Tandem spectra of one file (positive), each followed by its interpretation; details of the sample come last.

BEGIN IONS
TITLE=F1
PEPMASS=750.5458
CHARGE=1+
184.0719 100
185.0769 16
361.2733 12 C23H37O3+
570.5314 8
120.9692 8 C2H2O4P+
431.9435 6
375.1078 6
133.1036 6
387.2966 5
END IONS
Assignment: Ion formula C43H77NO7P+; adduct and structure open. Class: Glycerophospholipids. Estimated probability 0.96. Elutes at 7.6 min.

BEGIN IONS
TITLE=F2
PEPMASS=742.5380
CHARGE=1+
184.0723 100
601.5200 22 C39H69O4+
602.5233 14 C35H73NO4P+
306.2799 6 C20H36NO+
265.2618 6
601.4600 6 C34H66O6P+
598.4878 5
137.1414 4
604.5372 4
153.1298 4
END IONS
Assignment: Ion formula C41H77NO8P+; adduct and structure open. Class: Glycerophospholipids. Estimated probability 0.99. Elutes at 7.7 min.

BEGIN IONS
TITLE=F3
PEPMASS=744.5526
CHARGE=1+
184.0727 100
601.5195 21 C39H69O4+
185.0751 15
603.5251 8
602.5187 7
109.0993 7
265.2575 6
263.2344 4 C18H31O+
732.5452 4
END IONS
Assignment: Ion formula C41H79NO8P+; adduct and structure open. Class: Glycerophospholipids. Estimated probability 0.99. Elutes at 7.7 min.

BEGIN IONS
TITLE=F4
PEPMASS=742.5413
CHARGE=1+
184.0727 100
601.5323 14 C36H74O4P+
603.5308 12 C39H71O4+
604.5448 5
149.1316 5 C11H17+
602.5104 5 C38H68NO4+
603.4933 4
END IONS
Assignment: Ion formula C41H77NO8P+; adduct and structure open. Class: Glycerophospholipids. Estimated probability 0.99. Elutes at 8.3 min.

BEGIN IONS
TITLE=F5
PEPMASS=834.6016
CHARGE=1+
184.0730 100
649.5114 11 C36H74O7P+
651.5410 11
834.6005 8 C48H85NO8P+ (precursor)
185.0790 6
146.9831 4 C4H4O4P+
END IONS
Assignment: Likely formula C48H84NO8P ([M+H]+, ion C48H85NO8P+). Class: Glycerophospholipids. Estimated probability 0.99. Elutes at 8.8 min.

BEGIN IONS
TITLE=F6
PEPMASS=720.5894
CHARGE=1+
184.0726 100
578.5209 13 C33H73NO4P+
577.5257 13 C34H74O4P+
185.0731 8
308.2931 6 C20H38NO+
END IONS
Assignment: ether phosphatidylcholine; PC O-32:0; C40H82NO7P; [M+H]+. Elutes at 9.3 min.

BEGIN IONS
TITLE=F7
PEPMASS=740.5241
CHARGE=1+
184.0744 100
185.0773 27
599.5004 13 C39H67O4+
186.0720 13
369.3521 12 C27H45+
603.5417 10
86.0906 8
127.0068 7
601.5167 7 C39H69O4+
313.2642 7
END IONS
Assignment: Ion formula C41H75NO8P+; adduct and structure open. Class: Glycerophospholipids. Estimated probability 0.97. Elutes at 9.7 min.

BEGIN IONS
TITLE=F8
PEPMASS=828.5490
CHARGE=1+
184.0747 100
645.4836 12
86.0940 11
773.4963 10
828.5488 9 C48H79NO8P+ (precursor)
283.9963 8 C10H7NO7P+
770.4783 7 C44H69NO8P+
353.2721 7
550.3486 7
267.2098 7
END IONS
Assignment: Level 3: PC 40:9 | C48H78NO8P | [M+H]+. Elutes at 9.8 min.

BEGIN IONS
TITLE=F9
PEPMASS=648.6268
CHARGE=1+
264.2687 100 C18H34N+
265.2672 25
282.2766 16 C18H36NO+
252.2686 11 C17H34N+
283.2822 5
END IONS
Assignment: Lipid: Cer 18:1;O2/24:1 (C42H81NO3, [M+H]+). Double-bond positions are not determined. Elutes at 10.1 min.

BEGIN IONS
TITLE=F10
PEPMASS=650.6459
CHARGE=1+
264.2691 100 C18H34N+
282.2798 26 C18H36NO+
265.2707 13
252.2692 11 C17H34N+
253.2707 5
END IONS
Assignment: [M+H]+ of Cer 18:1;O2/24:0, C42H83NO3 (rule-based lipid annotation). Double-bond positions are not determined. Elutes at 10.5 min.

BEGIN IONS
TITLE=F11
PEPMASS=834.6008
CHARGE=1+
184.0732 100
146.9826 11 C4H4O4P+
832.5855 8
86.0967 7 C5H12N+
653.5934 5
185.0726 5
775.5255 5 C45H76O8P+
END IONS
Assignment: Lipid PC 40:6 (C48H84NO8P, [M+H]+); chains and positions are not fixed. Estimated probability 0.94. Elutes at 11.3 min.

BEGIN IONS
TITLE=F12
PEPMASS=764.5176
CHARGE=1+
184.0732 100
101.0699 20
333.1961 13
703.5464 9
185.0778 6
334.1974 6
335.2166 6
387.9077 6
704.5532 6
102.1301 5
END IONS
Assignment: Ion formula C43H75NO8P+; adduct and structure open. Class: Glycerophospholipids. Estimated probability 0.91. Elutes at 11.9 min.

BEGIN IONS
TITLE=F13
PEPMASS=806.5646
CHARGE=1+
184.0727 100
146.9792 13
806.5696 11 C46H81NO8P+ (precursor)
623.5023 8
185.0825 7
627.5206 7
221.0308 6
624.5555 5 C38H74NO5+
165.0795 5
125.0019 5
END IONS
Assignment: Likely formula C46H80NO8P ([M+H]+, ion C46H81NO8P+). Class: Glycerophospholipids. Estimated probability 0.90. Elutes at 12.3 min.

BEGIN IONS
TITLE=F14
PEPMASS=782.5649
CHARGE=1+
184.0717 100
146.9809 53 C2H5NaO4P+
599.4947 15
185.0762 10
723.4965 9 C39H73NaO8P+
577.5211 8
721.4808 8
146.9586 7
782.5683 7 C42H82NNaO8P+ (precursor)
86.0937 6
END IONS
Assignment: Ion formula C42H82NNaO8P+; adduct and structure open. Class: Glycerophospholipids. Estimated probability 0.97. Elutes at 13.1 min.

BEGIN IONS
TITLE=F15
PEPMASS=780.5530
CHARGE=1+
184.0728 100
146.9803 30
599.5067 10
597.4916 8
723.4933 6 C41H72O8P+
185.0748 5
END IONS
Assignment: Lipid PC 36:5 (C44H78NO8P, [M+H]+); chains and positions are not fixed. Estimated probability 0.95. Elutes at 13.3 min.

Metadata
Mass spectrometer: maXis
Study design: Blood samples from antibiotic-treated mice were profiled by mass spectrometry.
Method: maXis qTOF
Run type: blank
Study: Antibiotic Mice blood 2.11.19
